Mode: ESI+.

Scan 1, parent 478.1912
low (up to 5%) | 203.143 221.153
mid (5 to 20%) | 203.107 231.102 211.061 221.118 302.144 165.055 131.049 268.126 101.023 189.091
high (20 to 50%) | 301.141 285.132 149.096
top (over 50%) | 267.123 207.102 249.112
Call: Likely formula C20H28O12 ([M+NH4]+, ion C20H32NO12+). Eluted at 2.6 min.
Fragment ions: 285.132 C14H21O6+ | 267.123 C14H19O5+ | 249.112 C14H17O4+ | 231.102 C14H15O3+ | 221.153 C14H21O2+ | 221.118 C13H17O3+ | 211.061 C10H11O5+ | 207.102 C12H15O3+ | 203.143 C14H19O+ | 203.107 C13H15O2+ | 189.091 C12H13O2+ | 165.055 C9H9O3+ | 149.096 C10H13O+ | 131.049 C9H7O+ | 101.023 C4H5O3+

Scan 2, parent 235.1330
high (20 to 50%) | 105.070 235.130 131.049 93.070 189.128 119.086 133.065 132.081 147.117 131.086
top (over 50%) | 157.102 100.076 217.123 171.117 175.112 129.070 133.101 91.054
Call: Ion formula C14H19O3+; adduct and structure open. Eluted at 2.6 min.
Fragment ions: 217.123 C14H17O2+ loss of H2O | 189.128 C13H17O+ loss of CH2O2 | 175.112 C12H15O+ loss of C2H4O2 | 171.117 C13H15+ loss of CH2O2 + H2O | 157.102 C12H13+ loss of C2H6O3 | 147.117 C11H15+ loss of C3H4O3 | 133.101 C10H13+ | 133.065 C9H9O+ | 131.086 C10H11+ | 131.049 C9H7O+ | 129.070 C10H9+ | 119.086 C9H11+ | 105.070 C8H9+ | 93.070 C7H9+ | 91.054 C7H7+

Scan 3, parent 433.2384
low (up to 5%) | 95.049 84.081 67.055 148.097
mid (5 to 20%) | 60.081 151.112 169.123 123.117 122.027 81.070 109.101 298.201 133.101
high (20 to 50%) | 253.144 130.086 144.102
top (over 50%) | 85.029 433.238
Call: Likely formula C20H36N2O6S ([M+H]+, ion C20H37N2O6S+). Eluted at 2.5 min.
Fragment ions: 433.238 C20H37N2O6S+ (precursor) | 298.201 C16H28NO4+ | 253.144 C14H21O4+ | 169.123 C10H17O2+ | 151.112 C10H15O+ | 144.102 C7H14NO2+ | 133.101 C10H13+ | 130.086 C6H12NO2+ | 123.117 C9H15+ | 122.027 C3H8NO2S+ | 109.101 C8H13+ | 95.049 C6H7O+ | 85.029 C4H5O2+ | 84.081 C5H10N+ | 81.070 C6H9+ | 60.081 C3H10N+
Chance of each structure for C20H36N2O6S [M+H]+: CCCCCC=CC(CC(=O)OC(CC(=O)[O-])C[N+](C)(C)C)SCC(N)C(=O)O (in silico) 0.14 | CCCCCC=CC(CC(=O)OC(CCC(=O)[O-])[N+](C)(C)C)SCC(N)C(=O)O (in silico) 0.03 | other 0.83

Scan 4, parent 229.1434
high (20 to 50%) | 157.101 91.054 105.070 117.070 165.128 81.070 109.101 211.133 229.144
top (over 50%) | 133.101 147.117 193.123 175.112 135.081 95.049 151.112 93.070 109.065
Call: Level 4: C12H20O4 | [M+H]+. Eluted at 2.5 min.
Fragment ions: 229.144 C12H21O4+ (precursor) | 211.133 C12H19O3+ loss of H2O | 193.123 C12H17O2+ loss of 2 H2O | 175.112 C12H15O+ loss of 3 H2O | 165.128 C11H17O+ loss of CH2O2 + H2O | 157.101 C12H13+ loss of H8O4 | 151.112 C10H15O+ loss of C2H6O3 | 147.117 C11H15+ loss of CH6O4 | 135.081 C9H11O+ loss of C3H10O3 | 133.101 C10H13+ loss of C2H8O4 | 117.070 C9H9+ | 109.101 C8H13+ | 109.065 C7H9O+ | 105.070 C8H9+ | 95.049 C6H7O+ | 93.070 C7H9+ | 91.054 C7H7+ | 81.070 C6H9+

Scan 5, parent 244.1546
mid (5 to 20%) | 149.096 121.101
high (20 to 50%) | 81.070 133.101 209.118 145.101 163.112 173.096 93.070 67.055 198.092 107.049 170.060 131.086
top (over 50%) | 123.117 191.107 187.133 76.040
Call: Ion formula C12H22NO4+; adduct and structure open. Class: Carboxylic acids and derivatives. Eluted at 2.6 min.
Fragment ions: 209.118 C12H17O3+ loss of H2O + NH3 | 191.107 C12H15O2+ loss of 2 H2O + NH3 | 187.133 C10H19O3+ loss of C2H3NO | 173.096 C12H13O+ loss of H9NO3 | 163.112 C11H15O+ loss of CH7NO3 | 149.096 C10H13O+ loss of C2H9NO3 | 145.101 C11H13+ loss of CH9NO4 | 133.101 C10H13+ | 131.086 C10H11+ | 123.117 C9H15+ | 121.101 C9H13+ | 107.049 C7H7O+ | 93.070 C7H9+ | 81.070 C6H9+ | 76.040 C2H6NO2+ | 67.055 C5H7+

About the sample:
Organism or sample type: Homo sapiens
Acquired on: Q Exactive
Extract: methanol
Clinical group: healthy
Method: C18 positive ESI, Q Exactive
Material: urine
Dataset: Amerindians UrbanizationGradient
Tags: feces, urine, skin, urban
Repository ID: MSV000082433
